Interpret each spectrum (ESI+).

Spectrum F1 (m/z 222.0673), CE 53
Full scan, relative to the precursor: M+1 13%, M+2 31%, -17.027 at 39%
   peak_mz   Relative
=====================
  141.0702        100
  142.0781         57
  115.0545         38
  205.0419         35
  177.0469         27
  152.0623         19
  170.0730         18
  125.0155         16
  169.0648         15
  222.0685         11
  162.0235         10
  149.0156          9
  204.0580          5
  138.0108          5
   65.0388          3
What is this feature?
The ion is C12H13ClNO+. Class: Benzene and substituted derivatives. Retention time: 70 s.

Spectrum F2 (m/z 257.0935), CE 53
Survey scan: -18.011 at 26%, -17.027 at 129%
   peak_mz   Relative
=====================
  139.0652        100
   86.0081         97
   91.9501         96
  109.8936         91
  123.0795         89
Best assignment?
No confident match or formula. Retention time: 73 s.

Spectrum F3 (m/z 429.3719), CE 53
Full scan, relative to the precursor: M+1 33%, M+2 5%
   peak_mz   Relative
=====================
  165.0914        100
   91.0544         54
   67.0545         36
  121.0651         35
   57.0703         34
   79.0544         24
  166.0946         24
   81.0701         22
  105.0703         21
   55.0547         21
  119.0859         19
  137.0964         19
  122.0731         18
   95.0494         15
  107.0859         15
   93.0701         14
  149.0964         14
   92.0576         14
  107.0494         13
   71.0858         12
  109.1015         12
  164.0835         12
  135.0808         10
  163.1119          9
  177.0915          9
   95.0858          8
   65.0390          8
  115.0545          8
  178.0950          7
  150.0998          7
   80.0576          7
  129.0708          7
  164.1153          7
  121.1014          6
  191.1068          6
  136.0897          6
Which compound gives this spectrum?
Best ion formula, uncertain: C29H49O2+. Retention time: 53 s.

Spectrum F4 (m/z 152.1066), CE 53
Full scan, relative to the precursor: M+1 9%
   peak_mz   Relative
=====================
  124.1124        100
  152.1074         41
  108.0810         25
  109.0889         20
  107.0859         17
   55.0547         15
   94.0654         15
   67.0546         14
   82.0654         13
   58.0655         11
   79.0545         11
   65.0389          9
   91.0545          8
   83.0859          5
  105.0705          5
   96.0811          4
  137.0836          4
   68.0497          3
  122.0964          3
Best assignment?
The ion is C9H14NO+. Retention time: 67 s.

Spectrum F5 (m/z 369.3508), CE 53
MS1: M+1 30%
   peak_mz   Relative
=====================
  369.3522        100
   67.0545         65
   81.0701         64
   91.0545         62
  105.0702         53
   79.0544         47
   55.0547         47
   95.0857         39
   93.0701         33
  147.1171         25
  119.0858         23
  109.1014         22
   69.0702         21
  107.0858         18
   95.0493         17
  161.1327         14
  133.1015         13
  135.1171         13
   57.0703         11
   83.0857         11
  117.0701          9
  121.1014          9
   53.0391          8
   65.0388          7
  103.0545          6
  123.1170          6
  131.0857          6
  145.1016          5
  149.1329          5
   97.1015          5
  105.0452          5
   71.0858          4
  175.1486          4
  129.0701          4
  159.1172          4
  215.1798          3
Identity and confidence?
Fragments: 105.0702 C8H9+, 91.0545 C7H7+, 81.0701 C6H9+, 67.0545 C5H7+. The ion is C27H45+. Retention time: 53 s.

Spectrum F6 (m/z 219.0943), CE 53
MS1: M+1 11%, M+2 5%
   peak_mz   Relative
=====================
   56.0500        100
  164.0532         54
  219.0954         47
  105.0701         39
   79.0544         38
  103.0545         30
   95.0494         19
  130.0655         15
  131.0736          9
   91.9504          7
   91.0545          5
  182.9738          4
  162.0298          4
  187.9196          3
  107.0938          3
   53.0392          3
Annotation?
C12H15N2S+; most likely C12H14N2S as [M+H]+. No structure assigned. Class: Benzene and substituted derivatives. Retention time: 74 s.
Chance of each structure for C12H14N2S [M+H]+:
  C#CCNC(=S)Nc1c(C)cccc1C (in silico), p=0.13
  not listed, p=0.87

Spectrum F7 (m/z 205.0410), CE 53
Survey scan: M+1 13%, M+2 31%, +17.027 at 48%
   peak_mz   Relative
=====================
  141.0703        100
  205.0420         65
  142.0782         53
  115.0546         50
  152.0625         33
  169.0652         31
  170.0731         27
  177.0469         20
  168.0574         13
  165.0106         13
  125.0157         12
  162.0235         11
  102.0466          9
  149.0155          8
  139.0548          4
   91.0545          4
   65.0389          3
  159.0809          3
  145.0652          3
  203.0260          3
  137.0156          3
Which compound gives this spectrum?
The ion is C12H10ClO+. Possibly formed in the source. Retention time: 67 s.

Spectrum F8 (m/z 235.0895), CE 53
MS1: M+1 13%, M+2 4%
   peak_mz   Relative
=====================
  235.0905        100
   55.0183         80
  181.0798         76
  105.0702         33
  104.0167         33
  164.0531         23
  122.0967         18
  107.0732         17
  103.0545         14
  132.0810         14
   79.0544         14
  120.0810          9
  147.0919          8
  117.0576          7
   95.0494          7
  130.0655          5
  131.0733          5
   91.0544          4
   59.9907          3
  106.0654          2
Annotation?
Fragments: 181.0798 C9H13N2S+, 55.0183 C3H3O+. C12H15N2OS+; most likely C12H14N2OS as [M+H]+. No structure assigned. Retention time: 56 s.
Chance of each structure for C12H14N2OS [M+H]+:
  2-(2,6-dimethylphenyl)imino-1,3-thiazinan-4-one, Cc1cccc(C)c1N=C1NC(=O)CCS1, p=0.49
  2-(2,4-dimethylphenyl)imino-1,3-thiazinan-4-one, Cc1ccc(N=C2NC(=O)CCS2)c(C)c1, p=0.13
  not listed, p=0.38

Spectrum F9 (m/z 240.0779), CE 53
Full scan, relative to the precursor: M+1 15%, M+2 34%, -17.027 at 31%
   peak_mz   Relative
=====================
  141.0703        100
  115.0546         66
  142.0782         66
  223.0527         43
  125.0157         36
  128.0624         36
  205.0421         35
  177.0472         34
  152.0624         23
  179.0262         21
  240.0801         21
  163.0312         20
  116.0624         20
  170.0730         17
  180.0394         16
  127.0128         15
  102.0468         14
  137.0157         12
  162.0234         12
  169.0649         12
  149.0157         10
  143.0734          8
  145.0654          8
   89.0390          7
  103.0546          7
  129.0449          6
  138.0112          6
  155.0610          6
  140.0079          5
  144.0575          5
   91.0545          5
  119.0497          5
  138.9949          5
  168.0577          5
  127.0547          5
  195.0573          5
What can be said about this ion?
Main product ions: 223.0527 C12H12ClO2+, 141.0703 C11H9+, 115.0546 C9H7+. The ion is C12H15ClNO2+. Retention time: 64 s.

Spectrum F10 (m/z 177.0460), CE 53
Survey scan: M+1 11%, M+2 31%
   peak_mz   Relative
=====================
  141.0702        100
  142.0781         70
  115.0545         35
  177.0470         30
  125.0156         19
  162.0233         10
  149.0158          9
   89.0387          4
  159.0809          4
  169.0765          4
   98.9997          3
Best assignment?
Main product ions: 149.0158 C9H6Cl+, 141.0702 C11H9+, 125.0156 C7H6Cl+, 115.0545 C9H7+. The ion is C11H10Cl+. Possibly formed in the source. Retention time: 70 s.

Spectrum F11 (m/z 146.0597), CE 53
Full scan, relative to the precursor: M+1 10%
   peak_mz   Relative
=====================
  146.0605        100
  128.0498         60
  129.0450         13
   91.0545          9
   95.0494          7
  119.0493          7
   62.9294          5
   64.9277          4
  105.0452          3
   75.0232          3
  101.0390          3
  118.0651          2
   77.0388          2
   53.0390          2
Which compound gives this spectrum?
Fragment formulas: 128.0498 C9H6N+, 119.0493 C8H7O+, 91.0545 C7H7+. The ion is C9H8NO+. Possibly formed in the source. Retention time: 63 s.

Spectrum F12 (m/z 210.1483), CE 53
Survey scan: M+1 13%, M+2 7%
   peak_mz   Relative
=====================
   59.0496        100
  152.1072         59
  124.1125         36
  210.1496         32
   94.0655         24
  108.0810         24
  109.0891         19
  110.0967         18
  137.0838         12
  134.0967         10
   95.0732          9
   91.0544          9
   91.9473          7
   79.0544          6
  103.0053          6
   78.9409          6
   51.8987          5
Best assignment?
The ion is C12H20NO2+. Retention time: 67 s.

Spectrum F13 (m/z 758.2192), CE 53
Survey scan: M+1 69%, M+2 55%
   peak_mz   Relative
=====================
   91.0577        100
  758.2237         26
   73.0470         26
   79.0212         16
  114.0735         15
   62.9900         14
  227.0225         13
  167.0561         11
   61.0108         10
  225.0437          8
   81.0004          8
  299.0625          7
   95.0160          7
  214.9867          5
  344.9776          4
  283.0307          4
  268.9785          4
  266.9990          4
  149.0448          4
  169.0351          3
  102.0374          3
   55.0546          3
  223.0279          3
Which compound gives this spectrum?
Not annotated. Retention time: 54 s.

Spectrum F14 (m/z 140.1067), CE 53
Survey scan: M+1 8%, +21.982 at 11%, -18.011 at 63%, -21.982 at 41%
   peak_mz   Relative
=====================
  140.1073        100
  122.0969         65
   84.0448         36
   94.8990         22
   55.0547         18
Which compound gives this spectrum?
Assigned ions: 122.0969 C8H12N+, 84.0448 C4H6NO+, 55.0547 C4H7+. The ion is C8H14NO+. Retention time: 66 s.
Chance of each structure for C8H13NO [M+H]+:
  1-azaspiro[4.4]non-7-en-9-ol, OC1C=CCC12CCCN2, p=0.07
  Supinidine, OCC1=CCN2CCCC12, p=0.05
  2-(cyclopropylmethyl)pyrrolidin-3-one, O=C1CCNC1CC1CC1, p=0.04
  not listed, p=0.84

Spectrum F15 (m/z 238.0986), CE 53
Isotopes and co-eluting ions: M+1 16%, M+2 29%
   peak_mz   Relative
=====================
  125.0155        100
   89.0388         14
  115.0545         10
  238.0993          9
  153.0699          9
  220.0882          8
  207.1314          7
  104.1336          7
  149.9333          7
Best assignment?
The ion is C13H17ClNO+. Retention time: 50 s.

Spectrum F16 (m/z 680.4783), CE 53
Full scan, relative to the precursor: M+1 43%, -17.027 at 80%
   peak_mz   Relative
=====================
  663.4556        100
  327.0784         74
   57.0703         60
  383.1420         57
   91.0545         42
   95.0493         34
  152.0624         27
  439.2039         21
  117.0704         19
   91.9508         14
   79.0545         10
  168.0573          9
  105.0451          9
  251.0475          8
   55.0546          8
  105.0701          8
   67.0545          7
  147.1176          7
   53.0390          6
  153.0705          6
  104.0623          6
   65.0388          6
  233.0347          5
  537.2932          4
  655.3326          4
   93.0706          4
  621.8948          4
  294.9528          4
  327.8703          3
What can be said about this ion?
The ion is C42H67NO4P+. Retention time: 53 s.

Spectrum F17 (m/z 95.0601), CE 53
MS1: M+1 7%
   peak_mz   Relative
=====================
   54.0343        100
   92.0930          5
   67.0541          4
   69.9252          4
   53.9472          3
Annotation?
The ion is C5H7N2+. Retention time: 71 s.

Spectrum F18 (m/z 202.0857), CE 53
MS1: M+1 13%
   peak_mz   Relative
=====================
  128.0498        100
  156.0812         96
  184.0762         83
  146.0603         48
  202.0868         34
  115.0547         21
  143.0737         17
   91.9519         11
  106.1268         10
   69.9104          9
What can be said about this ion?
Formula C12H11NO2 ([M+H]+), rings plus double bonds: 8. No structure assigned. Retention time: 67 s.

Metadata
Species: Rattus norvegicus
Mass spectrometer: Thermo Q Exactive Orbitrap
Run details: treatment: vehicle (saline); time: 3 weeks treatment; material: serum; health: chronic social isolation (depression model); chromatography: HILIC; SeQuant ZIC-HILIC (150 x 2.1mm,5um); group: Chronic social isolation
Dataset: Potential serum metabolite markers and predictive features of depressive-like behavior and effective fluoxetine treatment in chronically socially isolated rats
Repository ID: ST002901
